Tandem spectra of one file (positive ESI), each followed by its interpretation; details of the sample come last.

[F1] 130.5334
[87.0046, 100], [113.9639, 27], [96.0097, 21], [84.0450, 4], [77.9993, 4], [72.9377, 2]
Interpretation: No annotation. RT 6.5 min.

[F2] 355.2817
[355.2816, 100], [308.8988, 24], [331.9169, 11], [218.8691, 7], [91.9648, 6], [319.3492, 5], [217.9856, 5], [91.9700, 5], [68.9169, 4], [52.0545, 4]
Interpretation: Unknown. RT 6.6 min.

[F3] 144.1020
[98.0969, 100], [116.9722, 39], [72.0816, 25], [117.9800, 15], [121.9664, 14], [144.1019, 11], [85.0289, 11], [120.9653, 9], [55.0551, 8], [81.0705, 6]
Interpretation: Ion formula C7H14NO2+; adduct and structure open. Likely class: Carboxylic acids and derivatives. Estimated probability 1.00. RT 6.6 min.
Assigned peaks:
55.0551 C4H7+
72.0816 C4H10N+
81.0705 C6H9+
85.0289 C4H5O2+
98.0969 C6H12N+
144.1019 precursor

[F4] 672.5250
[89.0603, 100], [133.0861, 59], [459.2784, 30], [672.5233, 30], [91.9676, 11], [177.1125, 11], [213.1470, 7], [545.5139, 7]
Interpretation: C34H74NO11+; most likely C34H70O11 as [M+NH4]+. No structure assigned. Likely class: Organooxygen compounds. Estimated probability 0.91. RT 6.6 min.
Candidates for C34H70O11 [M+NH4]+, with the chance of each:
CCCCCCCCCCCCCCOCCOCCOCCOCCOCCOCCOCCOCCOCCOCCO 0.28
CCCCCCCCCCCCC(C)OCCOCCOCCOCCOCCOCCOCCOCCOCCOCCO (in silico) 0.05
not listed 0.67
Assigned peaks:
89.0603 C4H9O2+
133.0861 C6H13O3+
177.1125 C8H17O4+
459.2784 C20H43O11+
545.5139 C33H69O5+
672.5233 precursor

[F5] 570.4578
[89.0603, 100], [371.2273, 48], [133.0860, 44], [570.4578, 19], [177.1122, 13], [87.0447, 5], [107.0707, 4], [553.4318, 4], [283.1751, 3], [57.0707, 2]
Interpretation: C29H64NO9+; most likely C29H60O9 as [M+NH4]+. No structure assigned. Likely class: Organooxygen compounds. Estimated probability 0.95. RT 6.7 min.
Candidates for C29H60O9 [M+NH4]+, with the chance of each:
CCCCCCCCCCCC(C)OCCOCCOCCOCCOCCOCCOCCOCCO 0.26
CCCCCCCCCCCCCOCCOCCOCCOCCOCCOCCOCCOCCO 0.14
CCCCCCCCCCC(CC)OCCOCCOCCOCCOCCOCCOCCOCCO (in silico) 0.04
CCCCCCC(CCCCCC)OCCOCCOCCOCCOCCOCCOCCOCCO (in silico) 0.03
not listed 0.53
Assigned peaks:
87.0447 C4H7O2+
89.0603 C4H9O2+
133.0860 C6H13O3+
177.1122 C8H17O4+
371.2273 C16H35O9+
570.4578 precursor

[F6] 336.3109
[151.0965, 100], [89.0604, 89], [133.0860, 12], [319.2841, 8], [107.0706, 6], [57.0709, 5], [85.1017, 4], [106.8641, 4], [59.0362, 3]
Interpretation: [M+NH4]+ of C18H38O4: Triethylene Glycol Monododecyl Ether, CCCCCCCCCCCCOCCOCCOCCO, or an isomer much like it. Likely class: Organooxygen compounds. Estimated probability 0.94. RT 6.7 min.
Candidates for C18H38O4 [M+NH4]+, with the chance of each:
Triethylene Glycol Monododecyl Ether, CCCCCCCCCCCCOCCOCCOCCO 0.42
2-[2-[2-(10-methylundecoxy)ethoxy]ethoxy]ethanol, CC(C)CCCCCCCCCOCCOCCOCCO 0.06
2-[2-[2-(3-methylundecoxy)ethoxy]ethoxy]ethanol, CCCCCCCCC(C)CCOCCOCCOCCO 0.05
2-[2-[2-(9-methylundecoxy)ethoxy]ethoxy]ethanol, CCC(C)CCCCCCCCOCCOCCOCCO 0.04
2-[2-[2-(5-methylundecoxy)ethoxy]ethoxy]ethanol, CCCCCCC(C)CCCCOCCOCCOCCO 0.03
not listed 0.40
Assigned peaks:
57.0709 C4H9+
107.0706 C4H11O3+
151.0965 C6H15O4+
319.2841 C18H39O4+

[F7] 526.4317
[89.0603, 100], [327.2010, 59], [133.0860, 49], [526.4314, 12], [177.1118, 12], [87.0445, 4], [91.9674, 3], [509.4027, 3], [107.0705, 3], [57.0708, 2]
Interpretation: C27H60NO8+; most likely C27H56O8 as [M+NH4]+. No structure assigned. Likely class: Organooxygen compounds. Estimated probability 0.98. RT 6.8 min.
Candidates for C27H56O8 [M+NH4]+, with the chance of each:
CCCCCCCCCCCCCOCCOCCOCCOCCOCCOCCOCCO 0.19
CCCCCCCCCCCC(C)OCCOCCOCCOCCOCCOCCOCCO (in silico) 0.10
not listed 0.71
Assigned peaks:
87.0445 C4H7O2+
327.2010 C14H31O8+
526.4314 precursor

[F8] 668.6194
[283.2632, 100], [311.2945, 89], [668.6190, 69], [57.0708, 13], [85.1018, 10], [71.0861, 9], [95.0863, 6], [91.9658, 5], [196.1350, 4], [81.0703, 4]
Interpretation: Tentative composition C41H82NO5+. RT 6.8 min.
Assigned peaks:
57.0708 C4H9+
71.0861 C5H11+
85.1018 C6H13+
95.0863 C7H11+
283.2632 C18H35O2+
311.2945 C20H39O2+
668.6190 precursor

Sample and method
Acquired on: Orbitrap
Sample: run type: pooled QC
Tags: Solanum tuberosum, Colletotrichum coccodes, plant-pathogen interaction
